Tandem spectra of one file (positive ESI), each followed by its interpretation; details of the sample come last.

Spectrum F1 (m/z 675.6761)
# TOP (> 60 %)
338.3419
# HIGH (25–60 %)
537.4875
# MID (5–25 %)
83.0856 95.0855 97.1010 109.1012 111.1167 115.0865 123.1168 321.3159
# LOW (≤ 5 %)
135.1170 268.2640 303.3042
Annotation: Composition C44H87N2O2+; not identified further. RT 19.1 min.
Annotated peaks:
- 338.3419: C22H44NO+
- 321.3159: C22H41O+
- 303.3042: C22H39+
- 268.2640: C17H34NO+
- 135.1170: C10H15+
- 123.1168: C9H15+
- 115.0865: C5H11N2O+
- 111.1167: C8H15+
- 109.1012: C8H13+
- 97.1010: C7H13+
- 95.0855: C7H11+
- 83.0856: C6H11+

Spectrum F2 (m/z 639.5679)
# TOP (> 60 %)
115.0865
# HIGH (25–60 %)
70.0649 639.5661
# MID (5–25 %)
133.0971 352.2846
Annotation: Composition C38H75N2O5+; not identified further. RT 19.4 min.
Annotated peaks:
- 639.5661: C38H75N2O5+ (precursor)
- 352.2846: C21H38NO3+
- 133.0971: C5H13N2O2+
- 115.0865: C5H11N2O+
- 70.0649: C4H8N+

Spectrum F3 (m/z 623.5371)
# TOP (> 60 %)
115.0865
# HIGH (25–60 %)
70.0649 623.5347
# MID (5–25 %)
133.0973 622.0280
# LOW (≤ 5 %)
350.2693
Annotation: Likely formula C37H70N2O5 ([M+H]+, ion C37H71N2O5+). Likely class: Carboxylic acids and derivatives. RT 22.6 min.
Annotated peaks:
- 623.5347: C37H71N2O5+ (precursor)
- 350.2693: C21H36NO3+
- 133.0973: C5H13N2O2+
- 115.0865: C5H11N2O+
- 70.0649: C4H8N+
Chance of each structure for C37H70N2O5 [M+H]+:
- CCCCCCC=CCCCCCCCC(=O)OC(CCCCCCCCCCCCC)CC(=O)NC(CCCN)C(=O)O (in silico), p=0.12
- CCCCCCC=CCCCCCCCC(=O)OC(CCCCCCCC)CCCCCCC(=O)NC(CCCN)C(=O)O, p=0.10
- CCCCCCC=CCCCCCCCC(=O)OC(CCCCCCC)CCCCCCCC(=O)NC(CCCN)C(=O)O (in silico), p=0.03
- something else, p=0.75

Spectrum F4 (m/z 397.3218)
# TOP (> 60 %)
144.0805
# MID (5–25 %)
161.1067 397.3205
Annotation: Composition C26H41N2O+; not identified further. RT 16.5 min.
Annotated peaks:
- 397.3205: C26H41N2O+ (precursor)
- 161.1067: C10H13N2+
- 144.0805: C10H10N+

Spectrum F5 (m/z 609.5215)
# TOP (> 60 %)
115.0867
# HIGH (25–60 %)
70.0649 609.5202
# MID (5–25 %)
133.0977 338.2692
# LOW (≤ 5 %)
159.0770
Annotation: Likely formula C36H68N2O5 ([M+H]+, ion C36H69N2O5+). RT 21.7 min.
Annotated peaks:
- 609.5202: C36H69N2O5+ (precursor)
- 338.2692: C20H36NO3+
- 159.0770: C6H11N2O3+
- 133.0977: C5H13N2O2+
- 115.0867: C5H11N2O+
- 70.0649: C4H8N+
Chance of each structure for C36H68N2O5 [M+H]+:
- CCCCCCC=CCCCCCCCC(=O)OC(CCCCCCC)CCCCCCC(=O)NC(CCCN)C(=O)O, p=0.15
- CCCCCC=CCCCCCCCC(=O)OC(CCCCCCCC)CCCCCCC(=O)NC(CCCN)C(=O)O, p=0.04
- CCCCCCC=CCCCCCCCC(=O)OC(CCCCCCCCCCCC)CC(=O)NC(CCCN)C(=O)O (in silico), p=0.04
- CCCCCCC=CCCCCCCCC(=O)OC(CCCCCCCC)CCCCCC(=O)NC(CCCN)C(=O)O (in silico), p=0.03
- something else, p=0.74

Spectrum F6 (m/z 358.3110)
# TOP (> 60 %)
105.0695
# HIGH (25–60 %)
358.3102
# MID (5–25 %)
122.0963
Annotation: Likely formula C24H39NO ([M+H]+, ion C24H40NO+). RT 17.2 min.
Annotated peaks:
- 358.3102: C24H40NO+ (precursor)
- 122.0963: C8H12N+
- 105.0695: C8H9+

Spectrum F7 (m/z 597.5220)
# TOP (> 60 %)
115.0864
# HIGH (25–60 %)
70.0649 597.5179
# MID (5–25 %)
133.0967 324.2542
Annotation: Likely formula C35H68N2O5 ([M+H]+, ion C35H69N2O5+). RT 22.2 min.
Annotated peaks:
- 597.5179: C35H69N2O5+ (precursor)
- 324.2542: C19H34NO3+
- 133.0967: C5H13N2O2+
- 115.0864: C5H11N2O+
- 70.0649: C4H8N+
Chance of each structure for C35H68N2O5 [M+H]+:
- CCCCCCCCCCCCCCCC(=O)OC(CCCCCCCCCCC)CC(=O)NC(CCCN)C(=O)O (in silico), p=0.17
- CCCCCCCCCCCCCCCC(=O)OC(CCCCCC)CCCCCCC(=O)NC(CCCN)C(=O)O, p=0.13
- something else, p=0.70

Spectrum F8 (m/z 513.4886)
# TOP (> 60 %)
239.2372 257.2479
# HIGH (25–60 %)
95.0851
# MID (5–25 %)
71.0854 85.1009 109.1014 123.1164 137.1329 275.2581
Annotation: Composition C32H65O4+; not identified further. RT 16.8 min.
Annotated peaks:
- 275.2581: C16H35O3+
- 257.2479: C16H33O2+
- 239.2372: C16H31O+
- 137.1329: C10H17+
- 123.1164: C9H15+
- 109.1014: C8H13+
- 95.0851: C7H11+
- 85.1009: C6H13+
- 71.0854: C5H11+

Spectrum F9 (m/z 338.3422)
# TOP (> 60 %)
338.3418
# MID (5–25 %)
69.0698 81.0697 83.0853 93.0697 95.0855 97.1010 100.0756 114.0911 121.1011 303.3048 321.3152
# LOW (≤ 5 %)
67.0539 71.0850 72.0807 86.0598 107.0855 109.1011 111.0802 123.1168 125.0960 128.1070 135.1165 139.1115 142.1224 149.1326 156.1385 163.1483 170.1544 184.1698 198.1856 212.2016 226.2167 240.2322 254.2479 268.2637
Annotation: Composition C22H44NO+; not identified further. May be an in-source fragment. RT 19.1 min.
Annotated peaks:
- 338.3418: C22H44NO+ (precursor)
- 321.3152: C22H41O+ (NH3 lost)
- 303.3048: C22H39+ (H2O + NH3 lost)
- 268.2637: C17H34NO+ (C5H10 lost)
- 254.2479: C16H32NO+ (C6H12 lost)
- 240.2322: C15H30NO+ (C7H14 lost)
- 226.2167: C14H28NO+
- 212.2016: C13H26NO+
- 198.1856: C12H24NO+
- 184.1698: C11H22NO+
- 170.1544: C10H20NO+
- 163.1483: C12H19+
- 156.1385: C9H18NO+
- 149.1326: C11H17+
- 142.1224: C8H16NO+
- 139.1115: C9H15O+
- 135.1165: C10H15+
- 128.1070: C7H14NO+
- 125.0960: C8H13O+
- 123.1168: C9H15+
- 121.1011: C9H13+
- 114.0911: C6H12NO+
- 111.0802: C7H11O+
- 109.1011: C8H13+
- 107.0855: C8H11+
- 100.0756: C5H10NO+
- 97.1010: C7H13+
- 95.0855: C7H11+
- 93.0697: C7H9+
- 86.0598: C4H8NO+
- 83.0853: C6H11+
- 81.0697: C6H9+
- 72.0807: C4H10N+
- 71.0850: C5H11+
- 69.0698: C5H9+
- 67.0539: C5H7+

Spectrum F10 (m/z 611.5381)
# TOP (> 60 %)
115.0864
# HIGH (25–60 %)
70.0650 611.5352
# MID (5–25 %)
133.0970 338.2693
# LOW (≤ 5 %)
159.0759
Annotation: Likely formula C36H70N2O5 ([M+H]+, ion C36H71N2O5+). Likely class: Carboxylic acids and derivatives. RT 23.3 min.
Annotated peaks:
- 611.5352: C36H71N2O5+ (precursor)
- 338.2693: C20H36NO3+
- 159.0759: C6H11N2O3+
- 133.0970: C5H13N2O2+
- 115.0864: C5H11N2O+
- 70.0650: C4H8N+
Chance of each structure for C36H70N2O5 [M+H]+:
- CCCCCCCCCCCCCCCC(=O)OC(CCCCCCC)CCCCCCC(=O)NC(CCCN)C(=O)O, p=0.09
- CCCCCCCCCCCCCCCC(=O)OC(CCCCCCCCCCCC)CC(=O)NC(CCCN)C(=O)O (in silico), p=0.06
- something else, p=0.85

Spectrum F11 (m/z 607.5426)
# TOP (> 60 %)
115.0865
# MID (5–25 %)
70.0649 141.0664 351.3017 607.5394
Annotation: Composition C37H71N2O4+; not identified further. This ion alone may not settle the call. RT 23.5 min.
Annotated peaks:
- 607.5394: C37H71N2O4+ (precursor)
- 141.0664: C6H9N2O2+
- 115.0865: C5H11N2O+
- 70.0649: C4H8N+

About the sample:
Sample origin: Vibrio
Acquired on: impact II
Extract: Wet
Medium: agar
Strain: Of-T6-17
Data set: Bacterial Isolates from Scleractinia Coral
